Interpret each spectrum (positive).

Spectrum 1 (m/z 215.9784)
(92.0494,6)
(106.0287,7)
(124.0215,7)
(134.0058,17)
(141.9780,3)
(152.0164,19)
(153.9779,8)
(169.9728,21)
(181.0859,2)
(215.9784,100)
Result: Putatively 2-Benzothiazolesulfonic acid (C7H5NO3S2, [M+H]+): O=S(=O)(O)c1nc2ccccc2s1. Compound class: Organoheterocyclic compounds > Benzothiazoles. Elutes at 3.8 min.
Peak formulas, by exact mass: 92.0494 = C6H6N+ loss of CO3S2; 106.0287 = C6H4NO+ loss of CH2O2S2; 124.0215 = C6H6NS+ loss of CO3S; 134.0058 = C7H4NS+ from *c1nc2ccccc2s1; 141.9780 = C5H4NS2+ loss of C2H2O3; 152.0164 = C7H6NOS+ loss of O2S; 153.9779 = C6H4NS2+ loss of CH2O3; 169.9728 = C6H4NOS2+ loss of CH2O2; 215.9784 = C7H6NO3S2+ precursor

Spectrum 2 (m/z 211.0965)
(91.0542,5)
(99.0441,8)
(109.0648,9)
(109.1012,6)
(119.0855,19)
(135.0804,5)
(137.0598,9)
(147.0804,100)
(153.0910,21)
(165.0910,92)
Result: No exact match. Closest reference: Hydroxyphenyllactic acid, O=C(O)C(O)Cc1ccc(O)cc1 ([M+H]+ 183.0652), shifted by +28.0313 (+C2H4). 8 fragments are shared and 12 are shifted. So [M+H]+ of C11H14O4. The scaffold is a hypothesis. Elutes at 4.2 min.
Peak formulas, by exact mass: 91.0542 = C7H7+ loss of C4H8O4; 109.0648 = C7H9O+ loss of C4H6O3; 109.1012 = C8H13+ loss of C3H2O4; 119.0855 = C9H11+ loss of C2H4O4; 135.0804 = C9H11O+ loss of C2H4O3; 137.0598 = C8H9O2+ loss of C3H6O2; 147.0804 = C10H11O+ loss of CH2O2 + H2O; 165.0910 = C10H13O2+ loss of CH2O2

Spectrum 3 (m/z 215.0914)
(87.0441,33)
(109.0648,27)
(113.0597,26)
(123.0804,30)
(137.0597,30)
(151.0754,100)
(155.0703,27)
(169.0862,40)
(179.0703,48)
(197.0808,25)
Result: The ion is C10H15O5+. Confidence 1.00. Elutes at 3.4 min.
Peak formulas, by exact mass: 87.0441 = C4H7O2+ loss of C6H8O3; 109.0648 = C7H9O+ loss of C3H6O4; 113.0597 = C6H9O2+ loss of C4H6O3; 123.0804 = C8H11O+ loss of C2H4O4; 137.0597 = C8H9O2+ loss of C2H6O3; 151.0754 = C9H11O2+ loss of CH2O2 + H2O; 155.0703 = C8H11O3+ loss of C2H4O2; 169.0862 = C9H13O3+ loss of CH2O2; 179.0703 = C10H11O3+ loss of 2 H2O; 197.0808 = C10H13O4+ loss of H2O

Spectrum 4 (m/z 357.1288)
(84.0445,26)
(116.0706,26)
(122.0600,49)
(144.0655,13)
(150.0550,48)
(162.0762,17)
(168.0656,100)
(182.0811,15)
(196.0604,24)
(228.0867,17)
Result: Likely formula C15H20N2O8 ([M+H]+, ion C15H21N2O8+). Likely class: Carboxylic acids and derivatives. Confidence 0.96. Elutes at 3.2 min.
Peak formulas, by exact mass: 84.0445 = C4H6NO+; 116.0706 = C5H10NO2+; 122.0600 = C7H8NO+; 144.0655 = C6H10NO3+; 150.0550 = C8H8NO2+; 162.0762 = C6H12NO4+ loss of C9H9NO4; 168.0656 = C8H10NO3+ loss of C7H11NO5; 182.0811 = C9H12NO3+ loss of C6H9NO5; 196.0604 = C9H10NO4+ loss of C6H11NO4; 228.0867 = C10H14NO5+ loss of C5H7NO3

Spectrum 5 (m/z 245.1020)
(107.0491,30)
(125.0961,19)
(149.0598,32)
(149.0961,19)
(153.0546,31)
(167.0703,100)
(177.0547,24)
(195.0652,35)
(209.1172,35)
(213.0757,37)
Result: C11H17O6+ fits the precursor and fragments; [M+H]+ of C11H16O6. Structure not assigned. Elutes at 3.1 min.
Peak formulas, by exact mass: 107.0491 = C7H7O+ loss of C4H10O5; 125.0961 = C8H13O+ loss of C3H4O5; 149.0598 = C9H9O2+ loss of C2H8O4; 149.0961 = C10H13O+ loss of CH4O5; 153.0546 = C8H9O3+ loss of C3H8O3; 167.0703 = C9H11O3+ loss of C2H6O3; 177.0547 = C10H9O3+ loss of CH8O3; 195.0652 = C10H11O4+ loss of CH6O2; 213.0757 = C10H13O5+ loss of CH4O

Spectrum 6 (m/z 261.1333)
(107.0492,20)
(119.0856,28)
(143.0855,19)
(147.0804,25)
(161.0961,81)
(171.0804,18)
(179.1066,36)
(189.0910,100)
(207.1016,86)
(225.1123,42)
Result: Likely formula C12H20O6 ([M+H]+, ion C12H21O6+). Confidence 0.95. Elutes at 3.6 min.
Peak formulas, by exact mass: 107.0492 = C7H7O+ loss of C5H14O5; 119.0856 = C9H11+ loss of C3H10O6; 143.0855 = C11H11+ loss of CH10O6; 147.0804 = C10H11O+ loss of C2H10O5; 161.0961 = C11H13O+ loss of CH8O5; 171.0804 = C12H11O+ loss of H10O5; 179.1066 = C11H15O2+ loss of CH6O4; 189.0910 = C12H13O2+ loss of H8O4; 207.1016 = C12H15O3+ loss of 3 H2O; 225.1123 = C12H17O4+ loss of 2 H2O

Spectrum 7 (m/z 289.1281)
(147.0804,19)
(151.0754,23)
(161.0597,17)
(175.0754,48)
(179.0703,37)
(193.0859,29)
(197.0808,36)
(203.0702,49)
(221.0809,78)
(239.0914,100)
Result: Likely formula C13H20O7 ([M+H]+, ion C13H21O7+). Confidence 0.96. Elutes at 3.5 min.
Peak formulas, by exact mass: 147.0804 = C10H11O+ loss of C3H10O6; 151.0754 = C9H11O2+ loss of C4H10O5; 161.0597 = C10H9O2+ loss of C3H12O5; 175.0754 = C11H11O2+ loss of C2H10O5; 179.0703 = C10H11O3+ loss of C3H10O4; 193.0859 = C11H13O3+ loss of C2H8O4; 197.0808 = C10H13O4+ loss of C3H8O3; 203.0702 = C12H11O3+ loss of CH10O4; 221.0809 = C12H13O4+ loss of CH8O3; 239.0914 = C12H15O5+ loss of CH6O2

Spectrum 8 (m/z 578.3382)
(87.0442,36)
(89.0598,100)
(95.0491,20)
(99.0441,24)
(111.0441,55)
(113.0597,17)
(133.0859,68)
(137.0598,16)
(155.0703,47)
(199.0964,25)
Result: Likely formula C24H48O14 ([M+NH4]+, ion C24H52NO14+). Likely class: Organooxygen compounds. Confidence 0.96. Elutes at 3.7 min.
Peak formulas, by exact mass: 87.0442 = C4H7O2+; 89.0598 = C4H9O2+; 95.0491 = C6H7O+; 99.0441 = C5H7O2+; 111.0441 = C6H7O2+; 113.0597 = C6H9O2+; 133.0859 = C6H13O3+; 137.0598 = C8H9O2+; 155.0703 = C8H11O3+; 199.0964 = C10H15O4+

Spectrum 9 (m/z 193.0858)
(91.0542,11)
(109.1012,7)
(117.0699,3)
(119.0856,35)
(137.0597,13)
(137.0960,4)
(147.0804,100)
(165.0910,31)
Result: The ion is C11H13O3+. Confidence 1.00. Elutes at 4.3 min.
Peak formulas, by exact mass: 91.0542 = C7H7+ loss of C4H6O3; 109.1012 = C8H13+ loss of C3O3; 119.0856 = C9H11+ loss of C2H2O3; 137.0597 = C8H9O2+ loss of C3H4O; 137.0960 = C9H13O+ loss of C2O2; 147.0804 = C10H11O+ loss of CH2O2; 165.0910 = C10H13O2+ loss of CO

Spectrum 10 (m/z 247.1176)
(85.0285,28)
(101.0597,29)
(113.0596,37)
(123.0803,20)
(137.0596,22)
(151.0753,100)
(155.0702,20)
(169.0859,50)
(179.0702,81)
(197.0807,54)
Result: Likely formula C11H18O6 ([M+H]+, ion C11H19O6+). Confidence 0.90. Elutes at 3.5 min.
Peak formulas, by exact mass: 85.0285 = C4H5O2+ loss of C7H14O4; 101.0597 = C5H9O2+ loss of C6H10O4; 113.0596 = C6H9O2+ loss of C5H10O4; 123.0803 = C8H11O+ loss of C3H8O5; 137.0596 = C8H9O2+ loss of C3H10O4; 151.0753 = C9H11O2+ loss of C2H8O4; 155.0702 = C8H11O3+ loss of C3H8O3; 169.0859 = C9H13O3+ loss of C2H6O3; 179.0702 = C10H11O3+ loss of CH8O3; 197.0807 = C10H13O4+ loss of CH6O2

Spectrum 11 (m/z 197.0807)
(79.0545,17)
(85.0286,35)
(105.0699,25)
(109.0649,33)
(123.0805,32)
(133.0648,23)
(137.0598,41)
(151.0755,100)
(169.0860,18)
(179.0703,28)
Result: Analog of Hydroxyphenyllactic acid (O=C(O)C(O)Cc1ccc(O)cc1); mass difference +14.0157, +CH2. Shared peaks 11, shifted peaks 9. So [M+H]+ of C10H12O4. The link is tentative. Co-elutes with scan 7, which gives this ion as a fragment: possibly formed in the source. Elutes at 3.5 min.
Peak formulas, by exact mass: 79.0545 = C6H7+ loss of C4H6O4; 85.0286 = C4H5O2+ loss of C6H8O2; 105.0699 = C8H9+ loss of C2H4O4; 109.0649 = C7H9O+ loss of C3H4O3; 123.0805 = C8H11O+ loss of C2H2O3; 133.0648 = C9H9O+ loss of CH2O2 + H2O; 137.0598 = C8H9O2+ loss of C2H4O2; 151.0755 = C9H11O2+ loss of CH2O2; 179.0703 = C10H11O3+ loss of H2O

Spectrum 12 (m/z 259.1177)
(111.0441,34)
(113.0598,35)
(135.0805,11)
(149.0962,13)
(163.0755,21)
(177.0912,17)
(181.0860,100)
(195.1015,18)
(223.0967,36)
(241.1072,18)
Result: Likely formula C12H18O6 ([M+H]+, ion C12H19O6+). Confidence 0.92. Elutes at 3.8 min.
Peak formulas, by exact mass: 111.0441 = C6H7O2+ loss of C6H12O4; 113.0598 = C6H9O2+ loss of C6H10O4; 135.0805 = C9H11O+ loss of C3H8O5; 149.0962 = C10H13O+ loss of C2H6O5; 163.0755 = C10H11O2+ loss of C2H8O4; 177.0912 = C11H13O2+ loss of CH6O4; 181.0860 = C10H13O3+ loss of C2H6O3; 195.1015 = C11H15O3+ loss of CH2O2 + H2O; 223.0967 = C12H15O4+ loss of 2 H2O; 241.1072 = C12H17O5+ loss of H2O

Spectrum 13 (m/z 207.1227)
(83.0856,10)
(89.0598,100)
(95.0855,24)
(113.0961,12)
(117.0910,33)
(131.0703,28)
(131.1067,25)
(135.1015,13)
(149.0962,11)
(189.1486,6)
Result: Likely formula C9H18O5 ([M+H]+, ion C9H19O5+). Confidence 0.95. Elutes at 3.9 min.
Peak formulas, by exact mass: 83.0856 = C6H11+ loss of C3H8O5; 89.0598 = C4H9O2+ loss of C5H10O3; 95.0855 = C7H11+ loss of C2H8O5; 113.0961 = C7H13O+ loss of C2H6O4; 117.0910 = C6H13O2+ loss of C3H6O3; 131.0703 = C6H11O3+ loss of C3H8O2; 131.1067 = C7H15O2+ loss of C2H4O3; 135.1015 = C6H15O3+ loss of C3H4O2

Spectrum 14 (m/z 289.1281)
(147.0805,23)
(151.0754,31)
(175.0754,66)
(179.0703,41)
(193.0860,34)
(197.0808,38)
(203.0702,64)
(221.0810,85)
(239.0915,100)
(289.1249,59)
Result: Unknown. Elutes at 3.4 min.

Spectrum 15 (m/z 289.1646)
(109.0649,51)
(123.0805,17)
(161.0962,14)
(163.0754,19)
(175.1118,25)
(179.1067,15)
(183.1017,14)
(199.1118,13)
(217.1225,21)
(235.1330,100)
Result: Likely formula C14H24O6 ([M+H]+, ion C14H25O6+). Confidence 0.95. Elutes at 3.9 min.
Peak formulas, by exact mass: 109.0649 = C7H9O+ loss of C7H16O5; 123.0805 = C8H11O+ loss of C6H14O5; 161.0962 = C11H13O+ loss of C3H12O5; 175.1118 = C12H15O+ loss of C2H10O5; 179.1067 = C11H15O2+ loss of C3H10O4; 183.1017 = C10H15O3+ loss of C4H10O3; 199.1118 = C14H15O+ loss of H10O5; 217.1225 = C14H17O2+ loss of H8O4; 235.1330 = C14H19O3+ loss of 3 H2O

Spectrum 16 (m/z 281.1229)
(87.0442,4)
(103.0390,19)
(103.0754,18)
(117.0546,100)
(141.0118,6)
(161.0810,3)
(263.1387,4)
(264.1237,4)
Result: Likely formula C11H20O8 ([M+H]+, ion C11H21O8+). Likely class: Carboxylic acids and derivatives. Confidence 0.94. Elutes at 3.6 min.
Chance of each structure for C11H20O8 [M+H]+: COC(=O)COCCOCCOCCOCC(=O)O (51%); none of these (49%)
Peak formulas, by exact mass: 103.0390 = C4H7O3+ loss of C7H14O5; 103.0754 = C5H11O2+ loss of C6H10O6; 117.0546 = C5H9O3+ loss of C6H12O5

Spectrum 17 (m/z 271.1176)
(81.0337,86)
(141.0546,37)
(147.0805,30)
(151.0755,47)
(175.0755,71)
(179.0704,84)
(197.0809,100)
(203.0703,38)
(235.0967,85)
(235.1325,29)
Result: The ion is C13H19O6+. Confidence 0.99. Elutes at 4.3 min.
Peak formulas, by exact mass: 81.0337 = C5H5O+ loss of C8H14O5; 141.0546 = C7H9O3+ loss of C6H10O3; 147.0805 = C10H11O+ loss of C3H8O5; 151.0755 = C9H11O2+ loss of C4H8O4; 175.0755 = C11H11O2+ loss of C2H8O4; 179.0704 = C10H11O3+ loss of C3H8O3; 197.0809 = C10H13O4+ loss of C3H6O2; 203.0703 = C12H11O3+ loss of CH8O3; 235.0967 = C13H15O4+ loss of 2 H2O

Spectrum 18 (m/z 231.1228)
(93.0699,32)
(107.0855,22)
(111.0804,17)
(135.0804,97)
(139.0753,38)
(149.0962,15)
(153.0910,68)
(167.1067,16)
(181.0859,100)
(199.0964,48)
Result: Likely formula C11H18O5 ([M+H]+, ion C11H19O5+). Confidence 0.97. Elutes at 4.2 min.
Peak formulas, by exact mass: 93.0699 = C7H9+ loss of C4H10O5; 107.0855 = C8H11+ loss of C3H8O5; 111.0804 = C7H11O+ loss of C4H8O4; 135.0804 = C9H11O+ loss of C2H8O4; 139.0753 = C8H11O2+ loss of C3H8O3; 149.0962 = C10H13O+ loss of CH6O4; 153.0910 = C9H13O2+ loss of C2H6O3; 167.1067 = C10H15O2+ loss of CH2O2 + H2O; 181.0859 = C10H13O3+ loss of CH6O2; 199.0964 = C10H15O4+ loss of CH4O

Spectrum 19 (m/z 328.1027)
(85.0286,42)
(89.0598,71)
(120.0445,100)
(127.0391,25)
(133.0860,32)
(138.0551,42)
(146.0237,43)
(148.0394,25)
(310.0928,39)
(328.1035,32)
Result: Likely formula C14H17NO8 ([M+H]+, ion C14H18NO8+). Confidence 1.00. Elutes at 4.0 min.
Peak formulas, by exact mass: 85.0286 = C4H5O2+; 89.0598 = C4H9O2+; 120.0445 = C7H6NO+; 127.0391 = C6H7O3+; 133.0860 = C6H13O3+ loss of C8H5NO5; 138.0551 = C7H8NO2+ loss of C7H10O6; 148.0394 = C8H6NO2+ loss of C6H12O6; 310.0928 = C14H16NO7+ loss of H2O; 328.1035 = C14H18NO8+ precursor

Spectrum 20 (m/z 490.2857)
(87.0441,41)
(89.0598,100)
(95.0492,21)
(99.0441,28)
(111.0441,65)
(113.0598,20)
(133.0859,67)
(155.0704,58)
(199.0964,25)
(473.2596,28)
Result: Likely formula C20H40O12 ([M+NH4]+, ion C20H44NO12+). Likely class: Organooxygen compounds. Confidence 0.97. Elutes at 3.2 min.
Peak formulas, by exact mass: 87.0441 = C4H7O2+; 89.0598 = C4H9O2+; 95.0492 = C6H7O+; 99.0441 = C5H7O2+; 111.0441 = C6H7O2+; 113.0598 = C6H9O2+; 133.0859 = C6H13O3+; 155.0704 = C8H11O3+; 199.0964 = C10H15O4+; 473.2596 = C20H41O12+ loss of NH3

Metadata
Source given for the study: environmental samples
Acquired on: Q Exactive
Study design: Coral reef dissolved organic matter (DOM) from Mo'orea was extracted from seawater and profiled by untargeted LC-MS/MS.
Method: Q Exactive LC-MS/MS, PPL extract
Setting: coral reef, Mo'orea
Material: seawater DOM (PPL extract)
Dataset: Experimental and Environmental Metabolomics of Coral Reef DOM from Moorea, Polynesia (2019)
